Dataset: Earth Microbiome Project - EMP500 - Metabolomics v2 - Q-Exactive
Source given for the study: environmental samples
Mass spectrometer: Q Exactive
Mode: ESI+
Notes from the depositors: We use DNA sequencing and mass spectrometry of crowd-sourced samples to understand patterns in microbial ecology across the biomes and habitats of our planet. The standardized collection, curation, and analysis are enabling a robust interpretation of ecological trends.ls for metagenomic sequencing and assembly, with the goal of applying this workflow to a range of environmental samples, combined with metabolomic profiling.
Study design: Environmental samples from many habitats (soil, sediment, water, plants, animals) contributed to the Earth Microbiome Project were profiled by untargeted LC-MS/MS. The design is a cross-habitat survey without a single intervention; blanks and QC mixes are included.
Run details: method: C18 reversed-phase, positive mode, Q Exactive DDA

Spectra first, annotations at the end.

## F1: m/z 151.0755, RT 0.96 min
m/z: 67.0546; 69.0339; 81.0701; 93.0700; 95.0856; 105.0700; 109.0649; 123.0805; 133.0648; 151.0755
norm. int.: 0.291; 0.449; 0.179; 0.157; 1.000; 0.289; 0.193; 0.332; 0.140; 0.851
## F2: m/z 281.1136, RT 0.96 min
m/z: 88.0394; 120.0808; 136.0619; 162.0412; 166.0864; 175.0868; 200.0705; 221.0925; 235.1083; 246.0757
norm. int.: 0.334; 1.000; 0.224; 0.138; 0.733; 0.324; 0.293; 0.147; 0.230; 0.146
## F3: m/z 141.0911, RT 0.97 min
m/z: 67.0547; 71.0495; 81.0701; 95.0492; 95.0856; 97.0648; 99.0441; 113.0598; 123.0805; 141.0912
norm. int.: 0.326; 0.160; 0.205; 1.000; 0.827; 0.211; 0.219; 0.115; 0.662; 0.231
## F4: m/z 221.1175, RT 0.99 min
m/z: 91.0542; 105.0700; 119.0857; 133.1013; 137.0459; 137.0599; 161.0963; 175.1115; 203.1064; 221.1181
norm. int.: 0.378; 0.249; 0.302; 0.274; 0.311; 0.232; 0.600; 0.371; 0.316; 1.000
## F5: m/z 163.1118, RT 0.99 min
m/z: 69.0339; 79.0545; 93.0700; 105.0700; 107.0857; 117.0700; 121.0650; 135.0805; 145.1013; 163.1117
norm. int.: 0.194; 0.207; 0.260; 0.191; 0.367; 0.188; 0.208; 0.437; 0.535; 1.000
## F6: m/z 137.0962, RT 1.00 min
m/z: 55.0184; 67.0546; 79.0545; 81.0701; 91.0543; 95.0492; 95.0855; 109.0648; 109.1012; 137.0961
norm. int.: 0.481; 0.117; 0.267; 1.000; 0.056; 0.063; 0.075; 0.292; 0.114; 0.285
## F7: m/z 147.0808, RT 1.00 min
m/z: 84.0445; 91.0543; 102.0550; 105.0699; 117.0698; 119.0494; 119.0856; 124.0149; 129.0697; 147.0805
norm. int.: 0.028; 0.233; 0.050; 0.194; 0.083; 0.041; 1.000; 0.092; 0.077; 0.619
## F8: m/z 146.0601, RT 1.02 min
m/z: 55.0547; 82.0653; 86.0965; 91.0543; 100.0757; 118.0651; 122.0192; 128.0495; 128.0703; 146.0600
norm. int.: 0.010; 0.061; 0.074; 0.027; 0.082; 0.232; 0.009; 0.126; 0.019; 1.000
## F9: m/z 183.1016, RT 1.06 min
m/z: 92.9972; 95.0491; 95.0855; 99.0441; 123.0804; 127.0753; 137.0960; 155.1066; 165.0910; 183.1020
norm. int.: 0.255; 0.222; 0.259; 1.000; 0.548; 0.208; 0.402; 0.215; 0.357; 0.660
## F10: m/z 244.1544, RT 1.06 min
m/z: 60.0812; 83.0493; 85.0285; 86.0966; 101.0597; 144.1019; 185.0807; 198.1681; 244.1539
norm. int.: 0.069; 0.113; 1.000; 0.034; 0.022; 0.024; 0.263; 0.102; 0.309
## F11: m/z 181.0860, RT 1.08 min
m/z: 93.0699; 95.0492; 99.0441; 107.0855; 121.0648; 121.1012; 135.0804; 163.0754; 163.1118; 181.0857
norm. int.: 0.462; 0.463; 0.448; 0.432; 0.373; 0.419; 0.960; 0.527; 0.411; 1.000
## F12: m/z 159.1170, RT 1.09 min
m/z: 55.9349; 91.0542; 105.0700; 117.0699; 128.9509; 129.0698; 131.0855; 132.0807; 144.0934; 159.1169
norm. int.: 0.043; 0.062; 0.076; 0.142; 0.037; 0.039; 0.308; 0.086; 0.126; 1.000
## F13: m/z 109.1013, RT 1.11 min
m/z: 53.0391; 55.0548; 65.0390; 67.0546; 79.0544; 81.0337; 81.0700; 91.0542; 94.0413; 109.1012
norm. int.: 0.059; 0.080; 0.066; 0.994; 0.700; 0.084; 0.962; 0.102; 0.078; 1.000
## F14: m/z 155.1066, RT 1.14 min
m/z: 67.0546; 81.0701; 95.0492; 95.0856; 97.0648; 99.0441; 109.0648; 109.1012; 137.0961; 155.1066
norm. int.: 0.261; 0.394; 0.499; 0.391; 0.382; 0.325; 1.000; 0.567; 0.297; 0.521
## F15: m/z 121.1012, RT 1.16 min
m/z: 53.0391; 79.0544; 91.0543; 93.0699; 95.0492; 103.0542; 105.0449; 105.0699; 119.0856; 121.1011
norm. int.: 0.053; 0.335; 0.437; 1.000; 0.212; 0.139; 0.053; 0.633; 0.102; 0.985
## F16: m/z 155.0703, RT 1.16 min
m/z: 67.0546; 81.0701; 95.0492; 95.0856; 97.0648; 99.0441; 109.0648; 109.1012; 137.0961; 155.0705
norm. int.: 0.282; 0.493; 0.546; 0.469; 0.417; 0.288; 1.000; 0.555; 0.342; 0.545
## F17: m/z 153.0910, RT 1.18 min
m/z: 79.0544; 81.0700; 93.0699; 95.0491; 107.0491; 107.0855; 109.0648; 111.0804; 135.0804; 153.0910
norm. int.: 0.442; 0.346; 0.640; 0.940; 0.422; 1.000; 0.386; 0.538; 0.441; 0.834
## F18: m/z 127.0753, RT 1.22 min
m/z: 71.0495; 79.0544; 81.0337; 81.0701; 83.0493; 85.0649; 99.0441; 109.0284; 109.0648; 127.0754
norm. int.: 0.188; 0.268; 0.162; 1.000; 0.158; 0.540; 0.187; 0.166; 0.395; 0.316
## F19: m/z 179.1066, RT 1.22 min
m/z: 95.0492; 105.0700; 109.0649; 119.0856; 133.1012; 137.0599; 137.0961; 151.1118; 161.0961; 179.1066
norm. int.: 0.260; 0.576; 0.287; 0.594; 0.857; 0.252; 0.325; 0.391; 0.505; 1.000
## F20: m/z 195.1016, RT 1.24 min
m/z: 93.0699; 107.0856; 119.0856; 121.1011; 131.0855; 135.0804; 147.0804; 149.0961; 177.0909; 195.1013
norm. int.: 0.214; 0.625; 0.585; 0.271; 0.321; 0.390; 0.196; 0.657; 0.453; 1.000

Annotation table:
F1 (151.0755): The ion is C9H11O2+.
Peaks: m/z 151.0755 precursor; m/z 133.0648 C9H9O+; m/z 123.0805 C8H11O+; m/z 109.0649 C7H9O+; m/z 105.0700 C8H9+; m/z 95.0856 C7H11+; m/z 93.0700 C7H9+; m/z 81.0701 C6H9+; m/z 69.0339 C4H5O+; m/z 67.0546 C5H7+
Possible structures for C9H10O2 [M+H]+ (probability): 2-Ethyl-4-(2-furanyl)-2-propenal, CCC(C=O)=Cc1ccco1: 12%; 2-methyl-3-(3-methylfuran-2-yl)prop-2-enal, CC(C=O)=Cc1occc1C: 6%; not listed: 82%
F2 (281.1136): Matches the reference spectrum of Asp-Phe. Formula C13H16N2O5, ion [M+H]+, structure NC(CC(=O)O)C(O)=NC(Cc1ccccc1)C(=O)O. Class: Organic acids and derivatives / Carboxylic acids and derivatives.
Peaks: m/z 246.0757 C13H12NO4+; m/z 235.1083 C12H15N2O3+; m/z 221.0925 C11H13N2O3+ (*C(N)C(O)=NC(Cc1ccccc1)C(=O)O); m/z 200.0705 C12H10NO2+; m/z 175.0868 C10H11N2O+; m/z 166.0864 C9H12NO2+; m/z 120.0808 C8H10N+ phenylalanine immonium; m/z 88.0394 C3H6NO2+
F3 (141.0911): The ion is C8H13O2+.
Peaks: m/z 141.0912 precursor; m/z 123.0805 C8H11O+; m/z 113.0598 C6H9O2+; m/z 99.0441 C5H7O2+; m/z 97.0648 C6H9O+; m/z 95.0856 C7H11+; m/z 95.0492 C6H7O+; m/z 81.0701 C6H9+; m/z 71.0495 C4H7O+; m/z 67.0547 C5H7+
Possible structures (probability): 3-(oxan-2-yl)propanoic acid, O=C(O)CCC1CCCCO1 as [M+H-H2O]+: 21%; Dimedone, CC1(C)CC(=O)CC(=O)C1 as [M+H]+: 10%; 5-(1-hydroxy-2-methylpropyl)oxolan-2-one, CC(C)C(O)C1CCC(=O)O1 as [M+H-H2O]+: 6%; not listed: 63%
F4 (221.1175): Level 4: C13H17O3+.
Peaks: m/z 221.1181 precursor; m/z 203.1064 C13H15O2+; m/z 175.1115 C12H15O+; m/z 161.0963 C11H13O+; m/z 137.0599 C8H9O2+; m/z 119.0857 C9H11+; m/z 105.0700 C8H9+; m/z 91.0542 C7H7+
F5 (163.1118): The ion is C11H15O+.
Peaks: m/z 163.1117 precursor; m/z 135.0805 C9H11O+; m/z 121.0650 C8H9O+; m/z 117.0700 C9H9+; m/z 107.0857 C8H11+; m/z 105.0700 C8H9+; m/z 93.0700 C7H9+; m/z 79.0545 C6H7+; m/z 69.0339 C4H5O+
F6 (137.0962): The ion is C9H13O+.
Peaks: m/z 137.0961 precursor; m/z 109.1012 C8H13+; m/z 109.0648 C7H9O+; m/z 95.0855 C7H11+; m/z 95.0492 C6H7O+; m/z 91.0543 C7H7+; m/z 81.0701 C6H9+; m/z 79.0545 C6H7+; m/z 67.0546 C5H7+; m/z 55.0184 C3H3O+
F7 (147.0808): The ion is C10H11O+.
Peaks: m/z 147.0805 precursor; m/z 129.0697 C10H9+; m/z 119.0856 C9H11+; m/z 119.0494 C8H7O+; m/z 117.0698 C9H9+; m/z 105.0699 C8H9+; m/z 91.0543 C7H7+
F8 (146.0601): The ion is C9H8NO+.
Peaks: m/z 146.0600 precursor; m/z 128.0495 C9H6N+; m/z 118.0651 C8H8N+; m/z 91.0543 C7H7+
F9 (183.1016): The ion is C10H15O3+.
Peaks: m/z 183.1020 precursor; m/z 165.0910 C10H13O2+; m/z 155.1066 C9H15O2+; m/z 137.0960 C9H13O+; m/z 127.0753 C7H11O2+; m/z 123.0804 C8H11O+; m/z 99.0441 C5H7O2+; m/z 95.0855 C7H11+; m/z 95.0491 C6H7O+
F10 (244.1544): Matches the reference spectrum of CAR 5:1: C12H22NO4, ion [M]+. (acylcarnitine).
Peaks: m/z 244.1539 precursor; m/z 185.0807 C9H13O4+; m/z 144.1019 C7H14NO2+; m/z 101.0597 C5H9O2+; m/z 85.0285 C4H5O2+; m/z 83.0493 C5H7O+; m/z 60.0812 C3H10N+
F11 (181.0860): The ion is C10H13O3+.
Peaks: m/z 181.0857 precursor; m/z 163.0754 C10H11O2+; m/z 135.0804 C9H11O+; m/z 121.0648 C8H9O+; m/z 107.0855 C8H11+; m/z 99.0441 C5H7O2+; m/z 95.0492 C6H7O+; m/z 93.0699 C7H9+
F12 (159.1170): The ion is C12H15+.
Peaks: m/z 144.0934 C11H12+•; m/z 129.0698 C10H9+; m/z 117.0699 C9H9+; m/z 105.0700 C8H9+; m/z 91.0542 C7H7+
F13 (109.1013): The ion is C8H13+.
Peaks: m/z 109.1012 precursor; m/z 81.0700 C6H9+; m/z 79.0544 C6H7+; m/z 67.0546 C5H7+; m/z 65.0390 C5H5+; m/z 55.0548 C4H7+; m/z 53.0391 C4H5+
F14 (155.1066): Likely formula C9H14O2 ([M+H]+, ion C9H15O2+).
Peaks: m/z 155.1066 precursor; m/z 137.0961 C9H13O+; m/z 109.1012 C8H13+; m/z 109.0648 C7H9O+; m/z 99.0441 C5H7O2+; m/z 97.0648 C6H9O+; m/z 95.0856 C7H11+; m/z 95.0492 C6H7O+; m/z 81.0701 C6H9+; m/z 67.0546 C5H7+
F15 (121.1012): The ion is C9H13+.
Peaks: m/z 105.0699 C8H9+; m/z 93.0699 C7H9+; m/z 91.0543 C7H7+; m/z 79.0544 C6H7+; m/z 53.0391 C4H5+
Possible structures for C9H14O [M+H-H2O]+ (probability): 2-methylocta-3,5,7-trien-2-ol, C=CC=CC=CC(C)(C)O: 11%; nona-3,5,7-trien-2-ol, CC=CC=CC=CC(C)O: 9%; 2,6-dimethylhept-5-en-3-yn-2-ol, CC(C)=CC#CC(C)(C)O: 4%; not listed: 76%
F16 (155.0703): The ion is C8H11O3+.
Peaks: m/z 155.0705 precursor; m/z 109.0648 C7H9O+; m/z 99.0441 C5H7O2+; m/z 97.0648 C6H9O+; m/z 95.0492 C6H7O+; m/z 81.0701 C6H9+; m/z 67.0546 C5H7+
F17 (153.0910): The ion is C9H13O2+.
Peaks: m/z 153.0910 precursor; m/z 135.0804 C9H11O+; m/z 111.0804 C7H11O+; m/z 109.0648 C7H9O+; m/z 107.0855 C8H11+; m/z 107.0491 C7H7O+; m/z 95.0491 C6H7O+; m/z 93.0699 C7H9+; m/z 81.0700 C6H9+; m/z 79.0544 C6H7+
F18 (127.0753): Likely formula C7H10O2 ([M+H]+, ion C7H11O2+).
Peaks: m/z 127.0754 precursor; m/z 109.0648 C7H9O+; m/z 99.0441 C5H7O2+; m/z 85.0649 C5H9O+; m/z 83.0493 C5H7O+; m/z 81.0701 C6H9+; m/z 81.0337 C5H5O+; m/z 79.0544 C6H7+; m/z 71.0495 C4H7O+
F19 (179.1066): The ion is C11H15O2+.
Peaks: m/z 179.1066 precursor; m/z 161.0961 C11H13O+; m/z 151.1118 C10H15O+; m/z 137.0961 C9H13O+; m/z 137.0599 C8H9O2+; m/z 119.0856 C9H11+; m/z 109.0649 C7H9O+; m/z 105.0700 C8H9+; m/z 95.0492 C6H7O+
F20 (195.1016): The ion is C11H15O3+.
Peaks: m/z 195.1013 precursor; m/z 177.0909 C11H13O2+; m/z 149.0961 C10H13O+; m/z 147.0804 C10H11O+; m/z 135.0804 C9H11O+; m/z 119.0856 C9H11+; m/z 107.0856 C8H11+; m/z 93.0699 C7H9+
